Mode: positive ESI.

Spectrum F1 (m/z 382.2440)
# Dominant
117.0547 [C5H9O3+]
# Major
265.1284 [C11H21O7+], 179.0915 [C7H15O5+], 87.0442 [C4H7O2+]
# Minor
133.0860 [C6H13O3+], 382.2438 [precursor]
Which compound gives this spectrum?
C17H36NO8+; most likely C17H32O8 as [M+NH4]+. No structure assigned. Class: Carboxylic acids and derivatives. Estimated probability 0.98. Eluted at 6.9 min.

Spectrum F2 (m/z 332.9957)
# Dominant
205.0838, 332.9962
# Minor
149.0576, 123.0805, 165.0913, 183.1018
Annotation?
Unknown. Eluted at 7.1 min.

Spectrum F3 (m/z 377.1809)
# Dominant
187.0966 [C9H15O4+], 155.0704 [C8H11O3+], 217.1073 [C10H17O5+]
# Major
173.0811 [C8H13O4+], 89.0598 [C4H9O2+], 111.0442 [C6H7O2+], 156.1384
# Minor
157.1420, 99.0805 [C6H11O+], 187.1524, 85.0650 [C5H9O+], 186.1490, 173.1175 [C9H17O3+], 359.1715 [C17H27O8+ (H2O lost)], 139.1119 [C9H15O+], 359.2629, 140.1152, 129.0547 [C6H9O3+], 143.0705 [C7H11O3+], 83.0493 [C5H7O+], 87.0442 [C4H7O2+], 174.1209, 99.0441 [C5H7O2+], 115.0755 [C6H11O2+], 101.0599 [C5H9O2+], 241.1993, 161.0810 [C7H13O4+], 202.1522
Best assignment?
C17H29O9+; most likely C17H28O9 as [M+H]+. No structure assigned. Estimated probability 0.94. Eluted at 7.1 min.

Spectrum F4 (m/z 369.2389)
# Dominant
210.1492 [C12H20NO2+]
# Major
337.2126 [C18H29N2O4+ (CH4O lost)], 369.2377 [precursor], 182.1542 [C11H20NO+], 128.0708 [C6H10NO2+], 111.0442 [C6H7O2+]
# Minor
101.0599 [C5H9O2+], 242.1750 [C13H24NO3+], 227.1757 [C12H23N2O2+], 100.1121 [C6H14N+], 140.0708 [C7H10NO2+], 228.1598 [C12H22NO3+], 100.0758 [C5H10NO+], 112.0760 [C6H10NO+]
Best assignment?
The ion is C19H33N2O5+. Estimated probability 0.99. Eluted at 7.2 min.

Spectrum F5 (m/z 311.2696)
# Dominant
311.2696 [precursor], 100.1122 [C6H14N+]
# Major
293.2589 [C18H33N2O+ (H2O lost)], 119.0857 [C9H11+]
# Minor
166.0990 [C10H14O2+•], 212.1647 [C12H22NO2+ (C6H13N lost)], 123.0805 [C8H11O+], 147.0806 [C10H11O+], 166.1593 [C11H20N+], 83.0857 [C6H11+]
# Trace
105.0699 [C8H9+], 165.0912 [C10H13O2+]
What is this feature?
C18H35N2O2+; most likely C18H34N2O2 as [M+H]+. No structure assigned. Estimated probability 0.87. Eluted at 7.2 min.
Possible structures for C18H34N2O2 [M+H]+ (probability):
  1,8-diazacycloicosane-9,20-dione, O=C1CCCCCCCCCCC(=O)NCCCCCCN1: 27%
  other: 73%

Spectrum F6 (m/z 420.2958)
# Dominant
99.0442 [C5H7O2+], 89.0599 [C4H9O2+]
# Major
133.0860 [C6H13O3+]
# Minor
87.0443 [C4H7O2+], 99.0806 [C6H11O+], 156.1387 [C9H18NO+], 177.1125 [C8H17O4+], 117.0549 [C5H9O3+], 81.0702 [C6H9+]
What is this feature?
Ion formula probably C21H42NO7+. Estimated probability 0.85. Eluted at 7.3 min.

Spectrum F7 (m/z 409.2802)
# Dominant
133.0861 [C6H13O3+]
# Major
89.0599 [C4H9O2+], 217.1439 [C11H21O4+]
# Minor
87.0442 [C4H7O2+], 291.1805 [C14H27O6+], 163.0966 [C7H15O4+], 177.1122 [C8H17O4+], 131.0704 [C6H11O3+], 207.1225 [C9H19O5+]
Identity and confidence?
The ion is C20H41O8+. Estimated probability 0.91. Eluted at 7.4 min.

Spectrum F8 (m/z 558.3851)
# Dominant
133.0861 [C6H13O3+], 89.0599 [C4H9O2+]
# Major
87.0443 [C4H7O2+], 173.1175 [C9H17O3+], 177.1124 [C8H17O4+], 85.0650 [C5H9O+], 423.2588, 131.0704 [C6H11O3+], 217.1438 [C11H21O4+]
# Minor
99.0806 [C6H11O+], 175.0967 [C8H15O4+], 239.1488 [C10H23O6+], 187.1330 [C10H19O3+], 195.1226 [C8H19O5+], 163.0967 [C7H15O4+], 143.1069 [C8H15O2+], 81.0701 [C6H9+], 83.0858 [C6H11+], 261.1699 [C13H25O5+], 103.0756 [C5H11O2+], 99.0442 [C5H7O2+], 207.1228 [C9H19O5+]
Best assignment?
C26H56NO11+; most likely C26H52O11 as [M+NH4]+. No structure assigned. Estimated probability 0.96. Eluted at 7.5 min.

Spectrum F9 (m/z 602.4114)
# Dominant
133.0860 [C6H13O3+], 89.0598 [C4H9O2+], 87.0442 [C4H7O2+]
# Major
177.1123 [C8H17O4+], 131.0703 [C6H11O3+], 467.2843
# Minor
99.0806 [C6H11O+], 217.1438 [C11H21O4+], 175.0969 [C8H15O4+], 195.1229 [C8H19O5+], 99.0442 [C5H7O2+], 173.1177 [C9H17O3+], 85.0650 [C5H9O+], 187.1327 [C10H19O3+], 81.0702 [C6H9+], 143.1067 [C8H15O2+], 261.1697 [C13H25O5+], 83.0858 [C6H11+], 167.1067 [C10H15O2+], 239.1488 [C10H23O6+], 283.1758 [C12H27O7+], 113.0598 [C6H9O2+], 117.0544 [C5H9O3+]
Which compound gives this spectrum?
C28H60NO12+; most likely C28H56O12 as [M+NH4]+. No structure assigned. Estimated probability 0.91. Eluted at 7.5 min.

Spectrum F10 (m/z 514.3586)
# Dominant
133.0860 [C6H13O3+], 89.0598 [C4H9O2+]
# Major
87.0442 [C4H7O2+], 131.0704 [C6H11O3+], 379.2325, 239.1490 [C10H23O6+], 177.1125 [C8H17O4+]
# Minor
175.0968 [C8H15O4+], 99.0442 [C5H7O2+], 221.1387 [C10H21O5+], 117.0549 [C5H9O3+], 251.1486 [C11H23O6+], 99.0804 [C6H11O+], 283.1754 [C12H27O7+], 269.1605 [C11H25O7+], 85.0649 [C5H9O+], 295.1752 [C13H27O7+], 103.0754 [C5H11O2+], 163.0968 [C7H15O4+]
Best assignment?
C24H52NO10+; most likely C24H48O10 as [M+NH4]+. No structure assigned. Estimated probability 0.96. Eluted at 7.6 min.

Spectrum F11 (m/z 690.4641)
# Dominant
89.0598 [C4H9O2+], 133.0860 [C6H13O3+], 87.0442 [C4H7O2+]
# Major
177.1122 [C8H17O4+], 131.0704 [C6H11O3+]
# Minor
99.0806 [C6H11O+], 555.3379, 175.0966 [C8H15O4+], 143.1068 [C8H15O2+], 81.0701 [C6H9+], 85.0649 [C5H9O+], 113.0597 [C6H9O2+], 167.1069 [C10H15O2+], 123.0805 [C8H11O+], 187.1326 [C10H19O3+], 99.0442 [C5H7O2+], 219.1230 [C10H19O5+], 173.1174 [C9H17O3+], 113.0962 [C7H13O+], 283.1754 [C12H27O7+], 221.1385 [C10H21O5+], 103.0753 [C5H11O2+], 427.2544 [C19H39O10+]
What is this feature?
C32H68NO14+; most likely C32H64O14 as [M+NH4]+. No structure assigned. Estimated probability 0.93. Eluted at 7.7 min.

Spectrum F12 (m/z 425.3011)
# Dominant
167.1068 [C10H15O2+], 425.3010 [precursor], 139.1118 [C9H15O+], 393.2749 [C22H37N2O4+ (CH4O lost)], 100.1122 [C6H14N+]
# Major
266.2117 [C16H28NO2+], 259.2018 [C13H27N2O3+], 210.1490 [C12H20NO2+], 407.2904 [C23H39N2O4+ (H2O lost)], 227.1753 [C12H23N2O2+], 121.1014 [C9H13+], 283.2380 [C16H31N2O2+], 228.1597 [C12H22NO3+]
# Minor
149.0965 [C10H13O+], 375.2624, 182.1542 [C11H20NO+], 209.1655 [C12H21N2O+], 265.2281 [C16H29N2O+], 248.2012 [C16H26NO+], 131.0854 [C10H11+], 87.0441 [C4H7O2+], 114.0913 [C6H12NO+], 93.0700 [C7H9+], 107.0854 [C8H11+], 89.0596, 99.0442 [C5H7O2+]
Identity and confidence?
C23H41N2O5+; most likely C23H40N2O5 as [M+H]+. No structure assigned. Estimated probability 0.88. Eluted at 7.8 min.

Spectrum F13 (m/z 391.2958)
# Dominant
149.0235 [C8H5O3+], 391.2959 [precursor], 373.2853 [C23H37N2O2+ (H2O lost)]
# Major
264.2324 [C17H30NO+]
# Minor
99.0442 [C5H7O2+], 247.2064 [C17H27O+], 167.0342, 87.0441 [C4H7O2+], 246.2210 [C17H28N+], 177.1275 [C12H17O+], 355.2747 [C23H35N2O+ (2 H2O lost)]
Which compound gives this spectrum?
The ion is C23H39N2O3+. Estimated probability 0.91. Eluted at 7.8 min.

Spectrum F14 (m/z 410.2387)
# Dominant
133.0860 [C6H13O3+], 129.0910 [C7H13O2+], 173.0810 [C8H13O4+], 89.0598 [C4H9O2+]
# Major
319.1388, 265.1645 [C12H25O6+], 103.0390 [C4H7O3+], 87.0442 [C4H7O2+], 155.0704 [C8H11O3+], 217.1080 [C10H17O5+], 229.1439 [C12H21O4+], 99.0805 [C6H11O+], 131.1068 [C7H15O2+], 203.1280 [C10H19O4+]
# Minor
231.1591 [C12H23O4+], 217.1429 [C11H21O4+], 111.0441 [C6H7O2+], 157.0861 [C8H13O3+], 249.1698 [C12H25O5+], 163.0964 [C7H15O4+], 177.1122 [C8H17O4+], 117.0913 [C6H13O2+], 129.0547 [C6H9O3+], 101.0598 [C5H9O2+], 81.0701 [C6H9+], 131.0701 [C6H11O3+], 393.2498, 97.0650 [C6H9O+]
Which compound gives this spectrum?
C18H36NO9+; most likely C18H32O9 as [M+NH4]+. No structure assigned. Estimated probability 0.92. Eluted at 7.9 min.

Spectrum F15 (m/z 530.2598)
# Dominant
89.0598 [C4H9O2+], 87.0442 [C4H7O2+], 453.1757 [C22H29O10+ (C3H11NO lost)], 133.0860 [C6H13O3+]
# Major
99.0441 [C5H7O2+], 281.1017 [C14H17O6+], 155.0706 [C8H11O3+], 187.0972 [C9H15O4+], 99.0805 [C6H11O+], 177.1127 [C8H17O4+], 83.0859 [C6H11+]
# Minor
530.2675, 81.0701 [C6H9+], 131.0704 [C6H11O3+], 115.0754 [C6H11O2+], 221.1185, 113.0595 [C6H9O2+], 193.0494 [C10H9O4+], 117.0546 [C5H9O3+], 423.1655, 207.0651 [C11H11O4+], 93.0699 [C7H9+], 409.1507, 149.0231 [C8H5O3+], 175.0970 [C8H15O4+], 217.1069 [C10H17O5+], 97.0648 [C6H9O+], 135.0807 [C9H11O+]
Which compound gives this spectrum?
C25H40NO11+; most likely C25H36O11 as [M+NH4]+. No structure assigned. Estimated probability 0.95. Eluted at 8.1 min.

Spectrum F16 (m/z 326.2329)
# Dominant
294.2068 [C17H28NO3+ (CH4O lost)], 149.1327 [C11H17+]
# Major
266.2117 [C16H28NO2+ (C2H4O2 lost)], 184.1698, 326.2327 [precursor], 167.1433 [C11H19O+]
# Minor
93.0700 [C7H9+], 111.0442, 107.0857 [C8H11+], 97.0649 [C6H9O+], 81.0701 [C6H9+], 250.2171, 276.1960
Annotation?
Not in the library, but it fragments like FA 11:1 amide of valine offset by +42.0106 = +C2H2O. 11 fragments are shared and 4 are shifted. Likely C18H31NO4, observed as [M+H]+. Treat the relationship as a lead only. Eluted at 8.2 min.

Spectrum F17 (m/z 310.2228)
# Dominant
89.0599 [C4H9O2+], 117.0911 [C6H13O2+], 145.1225 [C8H17O2+]
# Major
265.1802, 103.0755 [C5H11O2+], 87.0443 [C4H7O2+], 175.0967
# Minor
101.0963 [C6H13O+], 103.0391 [C4H7O3+], 99.0440 [C5H7O2+], 275.1649, 247.1692, 83.0859 [C6H11+], 209.1182
What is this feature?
C14H32NO6+; most likely C14H28O6 as [M+NH4]+. No structure assigned. Estimated probability 0.93. Eluted at 8.3 min.
Possible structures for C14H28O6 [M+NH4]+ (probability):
  CCCCOCCOCCOCC(=O)OCCOCC (in silico): 8%
  ethyl 2-[2-[2-(2-butoxyethoxy)ethoxy]ethoxy]acetate, CCCCOCCOCCOCCOCC(=O)OCC: 5%
  other: 87%

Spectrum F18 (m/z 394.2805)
# Dominant
173.1174 [C9H17O3+], 85.0650 [C5H9O+], 89.0599 [C4H9O2+], 139.1117 [C9H15O+], 201.1487 [C11H21O3+], 157.1225 [C9H17O2+], 99.0806 [C6H11O+]
# Major
87.0442 [C4H7O2+], 275.1859 [C14H27O5+], 187.1332 [C10H19O3+], 241.1799, 143.1067 [C8H15O2+], 81.0701 [C6H9+], 359.2420 [C19H35O6+ (H2O + NH3 lost)], 97.0648 [C6H9O+], 107.0706 [C4H11O3+], 217.1072, 173.0818 [C8H13O4+], 113.0597 [C6H9O2+], 83.0857 [C6H11+]
# Minor
111.0446 [C6H7O2+], 294.2044, 155.0706 [C8H11O3+], 245.1750 [C13H25O4+], 199.1329 [C11H19O3+], 121.1011 [C9H13+], 117.0544 [C5H9O3+], 111.0807 [C7H11O+]
What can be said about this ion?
C19H40NO7+; most likely C19H36O7 as [M+NH4]+. No structure assigned. Estimated probability 0.96. Eluted at 8.3 min.

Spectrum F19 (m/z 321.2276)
# Dominant
107.0704 [C4H11O3+], 89.0598 [C4H9O2+]
# Major
203.1279 [C10H19O4+], 173.1174 [C9H17O3+], 87.0442 [C4H7O2+], 85.0650 [C5H9O+], 119.0704 [C5H11O3+]
# Minor
223.1542 [C10H23O5+ (C6H10O lost)], 99.0805 [C6H11O+], 83.0858 [C6H11+]
Annotation?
C16H33O6+; most likely C16H32O6 as [M+H]+. No structure assigned. Estimated probability 0.82. Eluted at 8.4 min.

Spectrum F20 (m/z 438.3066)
# Dominant
133.0860 [C6H13O3+]
# Major
89.0598 [C4H9O2+], 139.1118 [C9H15O+], 231.1593 [C12H23O4+], 217.1437 [C11H21O4+], 201.1486 [C11H21O3+], 99.0806 [C6H11O+]
# Minor
87.0442 [C4H7O2+], 157.1225 [C9H17O2+], 319.2119 [C16H31O6+], 241.1801, 249.1700 [C12H25O5+], 151.0967 [C6H15O4+], 183.1380 [C11H19O2+], 199.1330 [C11H19O3+], 81.0701 [C6H9+], 403.2691 [C21H39O7+ (H2O + NH3 lost)], 121.1013 [C9H13+], 131.0705 [C6H11O3+], 163.0966 [C7H15O4+], 421.2800 [C21H41O8+ (NH3 lost)], 85.0649 [C5H9O+]
Identity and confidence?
C21H44NO8+; most likely C21H40O8 as [M+NH4]+. No structure assigned. Estimated probability 0.99. Eluted at 8.4 min.

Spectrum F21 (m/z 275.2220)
# Dominant
95.0856 [C7H11+]
# Major
151.1482 [C11H19+], 113.0598 [C6H9O2+], 169.1589 [C11H21O+], 109.1013 [C8H13+], 97.1014 [C7H13+], 81.0702 [C6H9+], 89.0598, 123.0206, 101.0600 [C5H9O2+], 107.0704 [C4H11O3+], 212.1652
# Minor
111.1168 [C8H15+], 115.0753 [C6H11O2+], 185.1172, 129.0548 [C6H9O3+], 85.0650 [C5H9O+], 87.0806 [C5H11O+], 257.1545, 199.1328, 83.0857 [C6H11+], 125.0964 [C8H13O+], 167.1066, 275.2226 [precursor], 145.1223 [C8H17O2+], 123.0807 [C8H11O+], 141.0906 [C8H13O2+], 257.1903
What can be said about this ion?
C15H31O4+; most likely C15H30O4 as [M+H]+. No structure assigned. Estimated probability 0.93. Eluted at 8.4 min.

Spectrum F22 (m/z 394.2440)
# Dominant
143.1067 [C8H15O2+], 217.1073 [C10H17O5+]
# Major
173.0811 [C8H13O4+], 115.0754 [C6H11O2+], 155.0705 [C8H11O3+], 89.0598 [C4H9O2+], 315.1799 [C16H27O6+ (C2H9NO2 lost)]
# Minor
99.0441 [C5H7O2+], 111.0441 [C6H7O2+], 85.0650 [C5H9O+], 129.0547 [C6H9O3+], 87.0442 [C4H7O2+], 117.0543 [C5H9O3+], 97.0649 [C6H9O+], 101.0598 [C5H9O2+], 199.0962 [C10H15O4+], 81.0701 [C6H9+]
Best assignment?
C18H36NO8+; most likely C18H32O8 as [M+NH4]+. No structure assigned. Estimated probability 0.94. Eluted at 8.5 min.

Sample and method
Source given for the study: environmental samples
Instrument: Q Exactive
Material: reef water dissolved organic matter
Setting: coral reef
Dataset: Moorea2021 Diel PearlJam Recharge
